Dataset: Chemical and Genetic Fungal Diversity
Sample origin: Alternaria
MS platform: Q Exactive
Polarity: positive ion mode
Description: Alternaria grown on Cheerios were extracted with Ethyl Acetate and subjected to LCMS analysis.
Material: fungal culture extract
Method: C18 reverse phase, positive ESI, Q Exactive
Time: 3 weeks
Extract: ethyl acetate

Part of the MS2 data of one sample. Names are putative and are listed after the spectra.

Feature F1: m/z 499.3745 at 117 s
84.081: 7.7 <C5H10N+>
116.107: 100.0 <C6H14NO+>
123.117: 8.9
142.123: 8.0 <C8H16NO+>
184.170: 28.8 <C11H22NO+>
198.186: 5.1 <C12H24NO+>
202.108: 7.3 <C9H16NO4+>
302.196: 6.8 <C15H28NO5+ (loss of C12H23NO)>
399.286: 9.3 <C21H39N2O5+ (loss of C6H12O)>
499.375: 84.8 <C27H51N2O6+ (precursor)>
Feature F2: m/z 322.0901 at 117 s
56.965: 4.4
97.101: 3.8
143.032: 100.0 <C4H8NaO4+ (loss of C9H9NO3)>
162.055: 5.2 <C9H8NO2+ (loss of C4H9NaO5)>
163.112: 3.6
202.048: 60.2 <C9H9NNaO3+ (loss of C4H8O4)>
263.238: 4.2
272.081: 6.4
274.998: 5.9
322.089: 52.5 <C13H17NNaO7+ (precursor)>
Feature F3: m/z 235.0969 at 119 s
161.096: 17.7 <C11H13O+ (loss of C2H2O3)>
174.068: 7.9
175.075: 26.9 <C11H11O2+ (loss of C2H4O2)>
175.112: 10.1
185.060: 13.4 <C12H9O2+ (loss of CH6O2)>
189.091: 37.7 <C12H13O2+ (loss of CH2O2)>
191.070: 23.5 <C11H11O3+ (loss of C2H4O)>
217.086: 100.0 <C13H13O3+ (loss of H2O)>
218.088: 8.2
235.097: 73.2 <C13H15O4+ (precursor)>
Feature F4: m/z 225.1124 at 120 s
123.044: 65.3 <C7H7O2+ (loss of C5H10O2)>
133.065: 22.1 <C9H9O+ (loss of C3H8O3)>
135.044: 88.0 <C8H7O2+ (loss of C4H10O2)>
147.081: 11.2 <C10H11O+ (loss of C2H6O3)>
161.096: 10.7 <C11H13O+ (loss of CH2O2 + H2O)>
165.091: 21.8 <C10H13O2+ (loss of C2H4O2)>
171.081: 11.2 <C12H11O+ (loss of 3 H2O)>
183.102: 100.0 <C10H15O3+ (loss of C2H2O)>
184.105: 16.9
207.100: 9.2
Feature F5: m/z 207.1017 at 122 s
84.960: 21.0
133.065: 32.7 <C9H9O+ (loss of C3H6O2)>
135.044: 100.0 <C8H7O2+ (loss of C4H8O)>
143.997: 12.4
145.065: 10.9 <C10H9O+ (loss of C2H6O2)>
147.081: 12.7 <C10H11O+ (loss of C2H4O2)>
161.096: 34.8 <C11H13O+ (loss of CH2O2)>
171.081: 12.0 <C12H11O+ (loss of 2 H2O)>
189.091: 9.0 <C12H13O2+ (loss of H2O)>
207.102: 7.0 <C12H15O3+ (precursor)>

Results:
F1 (499.3745): C27H51N2O6+; most likely C27H50N2O6 as [M+H]+. No structure assigned.
F2 (322.0901): C13H17NNaO7+; most likely C13H17NO7 as [M+Na]+. No structure assigned.
Possible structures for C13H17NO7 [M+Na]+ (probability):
  0.16 O=CC(Nc1ccc(C(=O)O)cc1)C(O)C(O)C(O)CO (in silico)
  0.06 N-(4-carboxyphenyl)hexopyranosylamine, O=C(O)c1ccc(NC2OC(CO)C(O)C(O)C2O)cc1
  0.05 O=C(O)c1cccc(NC2OC(CO)C(O)C(O)C2O)c1
  0.73 not listed
F3 (235.0969): C13H15O4+; most likely C13H14O4 as [M+H]+. No structure assigned.
F4 (225.1124): The ion is C12H17O4+.
F5 (207.1017): The ion is C12H15O3+.
